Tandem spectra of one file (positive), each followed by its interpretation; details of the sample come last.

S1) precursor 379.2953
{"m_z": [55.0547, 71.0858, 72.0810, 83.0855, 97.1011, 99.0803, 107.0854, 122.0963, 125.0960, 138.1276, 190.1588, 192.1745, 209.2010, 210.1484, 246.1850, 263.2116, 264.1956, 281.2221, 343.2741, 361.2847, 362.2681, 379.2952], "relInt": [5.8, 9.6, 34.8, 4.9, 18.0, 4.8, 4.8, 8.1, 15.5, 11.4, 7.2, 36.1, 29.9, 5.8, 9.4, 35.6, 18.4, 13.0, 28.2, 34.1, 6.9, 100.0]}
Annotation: Ion formula C22H39N2O3+; adduct and structure open. RT = 5.0 min.
Peak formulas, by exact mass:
  379.2952 precursor
  362.2681 C22H36NO3+ loss of NH3
  361.2847 C22H37N2O2+ loss of H2O
  343.2741 C22H35N2O+ loss of 2 H2O
  281.2221 C16H29N2O2+ loss of C6H10O
  264.1956 C16H26NO2+
  263.2116 C16H27N2O+
  246.1850 C16H24NO+
  210.1484 C12H20NO2+
  209.2010 C13H25N2+
  192.1745 C13H22N+
  190.1588 C13H20N+
  138.1276 C9H16N+
  125.0960 C8H13O+
  122.0963 C8H12N+
  107.0854 C8H11+
  99.0803 C6H11O+
  97.1011 C7H13+
  83.0855 C6H11+
  72.0810 C4H10N+
  71.0858 C5H11+
  55.0547 C4H7+

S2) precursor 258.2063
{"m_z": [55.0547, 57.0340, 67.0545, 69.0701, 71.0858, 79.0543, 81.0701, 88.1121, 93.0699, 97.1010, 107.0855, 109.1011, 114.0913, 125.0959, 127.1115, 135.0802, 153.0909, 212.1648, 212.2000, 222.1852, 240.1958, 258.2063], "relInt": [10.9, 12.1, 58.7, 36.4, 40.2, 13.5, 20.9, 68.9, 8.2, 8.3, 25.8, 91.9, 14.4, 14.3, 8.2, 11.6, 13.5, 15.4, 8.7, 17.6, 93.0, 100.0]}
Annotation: Ion formula C14H28NO3+; adduct and structure open. RT = 5.1 min.
Peak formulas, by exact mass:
  258.2063 precursor
  240.1958 C14H26NO2+ loss of H2O
  222.1852 C14H24NO+ loss of 2 H2O
  212.2000 C13H26NO+ loss of CH2O2
  212.1648 C12H22NO2+ loss of C2H6O
  135.0802 C9H11O+
  127.1115 C8H15O+
  125.0959 C8H13O+
  114.0913 C6H12NO+
  109.1011 C8H13+
  107.0855 C8H11+
  97.1010 C7H13+
  93.0699 C7H9+
  88.1121 C5H14N+
  81.0701 C6H9+
  79.0543 C6H7+
  71.0858 C5H11+
  69.0701 C5H9+
  67.0545 C5H7+
  57.0340 C3H5O+
  55.0547 C4H7+

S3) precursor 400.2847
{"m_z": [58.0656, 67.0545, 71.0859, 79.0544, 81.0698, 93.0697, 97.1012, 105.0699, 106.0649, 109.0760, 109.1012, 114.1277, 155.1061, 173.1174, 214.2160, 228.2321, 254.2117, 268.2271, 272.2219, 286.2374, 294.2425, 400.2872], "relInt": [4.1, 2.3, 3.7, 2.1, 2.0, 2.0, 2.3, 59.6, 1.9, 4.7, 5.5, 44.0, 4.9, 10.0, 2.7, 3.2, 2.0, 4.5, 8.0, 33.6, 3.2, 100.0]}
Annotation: No confident match or formula. RT = 5.2 min

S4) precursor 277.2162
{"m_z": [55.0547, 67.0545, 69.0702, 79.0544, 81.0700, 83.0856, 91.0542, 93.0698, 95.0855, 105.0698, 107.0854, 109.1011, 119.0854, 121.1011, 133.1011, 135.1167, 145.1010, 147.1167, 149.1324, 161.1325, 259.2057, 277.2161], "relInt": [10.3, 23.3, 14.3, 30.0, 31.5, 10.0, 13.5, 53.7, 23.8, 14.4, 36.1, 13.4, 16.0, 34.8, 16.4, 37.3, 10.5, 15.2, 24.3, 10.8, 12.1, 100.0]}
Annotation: Ion formula C18H29O2+; adduct and structure open. RT = 5.3 min.
Peak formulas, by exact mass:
  277.2161 precursor
  259.2057 C18H27O+ loss of H2O
  161.1325 C12H17+
  149.1324 C11H17+
  147.1167 C11H15+
  145.1010 C11H13+
  135.1167 C10H15+
  133.1011 C10H13+
  119.0854 C9H11+
  109.1011 C8H13+
  107.0854 C8H11+
  105.0698 C8H9+
  95.0855 C7H11+
  93.0698 C7H9+
  91.0542 C7H7+
  83.0856 C6H11+
  81.0700 C6H9+
  79.0544 C6H7+
  69.0702 C5H9+
  67.0545 C5H7+
  55.0547 C4H7+

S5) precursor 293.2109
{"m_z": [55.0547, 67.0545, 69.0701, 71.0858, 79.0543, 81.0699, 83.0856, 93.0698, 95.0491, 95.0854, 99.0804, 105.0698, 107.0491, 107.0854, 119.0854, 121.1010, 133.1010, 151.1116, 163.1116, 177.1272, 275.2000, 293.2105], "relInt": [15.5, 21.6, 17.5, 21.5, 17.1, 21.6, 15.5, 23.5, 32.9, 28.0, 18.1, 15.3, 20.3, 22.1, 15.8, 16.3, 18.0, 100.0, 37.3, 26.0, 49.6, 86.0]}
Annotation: Ion formula C18H29O3+; adduct and structure open. RT = 5.3 min.
Peak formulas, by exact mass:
  293.2105 precursor
  275.2000 C18H27O2+ loss of H2O
  177.1272 C12H17O+
  163.1116 C11H15O+
  151.1116 C10H15O+
  133.1010 C10H13+
  119.0854 C9H11+
  107.0854 C8H11+
  107.0491 C7H7O+
  105.0698 C8H9+
  99.0804 C6H11O+
  95.0854 C7H11+
  95.0491 C6H7O+
  93.0698 C7H9+
  83.0856 C6H11+
  81.0699 C6H9+
  79.0543 C6H7+
  71.0858 C5H11+
  69.0701 C5H9+
  67.0545 C5H7+
  55.0547 C4H7+

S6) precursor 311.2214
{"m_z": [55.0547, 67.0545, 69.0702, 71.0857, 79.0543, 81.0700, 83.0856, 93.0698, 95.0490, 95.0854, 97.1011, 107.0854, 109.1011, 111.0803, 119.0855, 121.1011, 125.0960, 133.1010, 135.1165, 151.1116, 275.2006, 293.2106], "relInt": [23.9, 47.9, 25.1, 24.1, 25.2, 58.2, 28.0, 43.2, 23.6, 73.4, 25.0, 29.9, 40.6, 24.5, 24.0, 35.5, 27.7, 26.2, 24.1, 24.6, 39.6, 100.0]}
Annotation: Ion formula C18H31O4+; adduct and structure open. RT = 5.3 min.
Peak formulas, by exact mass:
  293.2106 C18H29O3+ loss of H2O
  275.2006 C18H27O2+ loss of 2 H2O
  151.1116 C10H15O+
  135.1165 C10H15+
  133.1010 C10H13+
  125.0960 C8H13O+
  119.0855 C9H11+
  111.0803 C7H11O+
  109.1011 C8H13+
  107.0854 C8H11+
  97.1011 C7H13+
  95.0854 C7H11+
  95.0490 C6H7O+
  93.0698 C7H9+
  83.0856 C6H11+
  81.0700 C6H9+
  79.0543 C6H7+
  71.0857 C5H11+
  69.0702 C5H9+
  67.0545 C5H7+
  55.0547 C4H7+

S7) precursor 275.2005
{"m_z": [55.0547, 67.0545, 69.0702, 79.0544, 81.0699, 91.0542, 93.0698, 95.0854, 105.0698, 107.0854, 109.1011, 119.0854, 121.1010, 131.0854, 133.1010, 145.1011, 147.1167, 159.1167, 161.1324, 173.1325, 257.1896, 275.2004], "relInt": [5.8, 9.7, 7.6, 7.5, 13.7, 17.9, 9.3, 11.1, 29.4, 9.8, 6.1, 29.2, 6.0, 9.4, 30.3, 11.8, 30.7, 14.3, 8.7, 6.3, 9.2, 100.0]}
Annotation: Ion formula C18H27O2+; adduct and structure open. Class: Fatty Acyls. RT = 5.4 min.
Peak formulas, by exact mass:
  275.2004 precursor
  257.1896 C18H25O+ loss of H2O
  173.1325 C13H17+
  161.1324 C12H17+
  159.1167 C12H15+
  147.1167 C11H15+
  145.1011 C11H13+
  133.1010 C10H13+
  131.0854 C10H11+
  119.0854 C9H11+
  109.1011 C8H13+
  107.0854 C8H11+
  105.0698 C8H9+
  95.0854 C7H11+
  93.0698 C7H9+
  91.0542 C7H7+
  81.0699 C6H9+
  79.0544 C6H7+
  69.0702 C5H9+
  67.0545 C5H7+
  55.0547 C4H7+

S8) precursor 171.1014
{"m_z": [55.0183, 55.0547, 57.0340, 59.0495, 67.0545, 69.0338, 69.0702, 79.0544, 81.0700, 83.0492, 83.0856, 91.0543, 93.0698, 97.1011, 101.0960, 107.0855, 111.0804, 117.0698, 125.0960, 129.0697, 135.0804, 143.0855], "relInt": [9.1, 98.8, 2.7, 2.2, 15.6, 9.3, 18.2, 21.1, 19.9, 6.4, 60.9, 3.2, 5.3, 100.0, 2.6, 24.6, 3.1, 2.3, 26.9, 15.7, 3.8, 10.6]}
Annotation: Ion formula C9H15O3+; adduct and structure open. Class: Lactones. RT = 5.4 min.
Peak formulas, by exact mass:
  125.0960 C8H13O+ loss of CH2O2
  107.0855 C8H11+ loss of CH2O2 + H2O
  97.1011 C7H13+ loss of C2H2O3
  93.0698 C7H9+ loss of C2H6O3
  83.0856 C6H11+ loss of C3H4O3
  83.0492 C5H7O+ loss of C4H8O2
  81.0700 C6H9+ loss of C3H6O3
  79.0544 C6H7+ loss of C3H8O3
  69.0702 C5H9+
  69.0338 C4H5O+
  67.0545 C5H7+
  55.0547 C4H7+
  55.0183 C3H3O+

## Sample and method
Source given for the study: environmental samples
Acquired on: Q Exactive
Method: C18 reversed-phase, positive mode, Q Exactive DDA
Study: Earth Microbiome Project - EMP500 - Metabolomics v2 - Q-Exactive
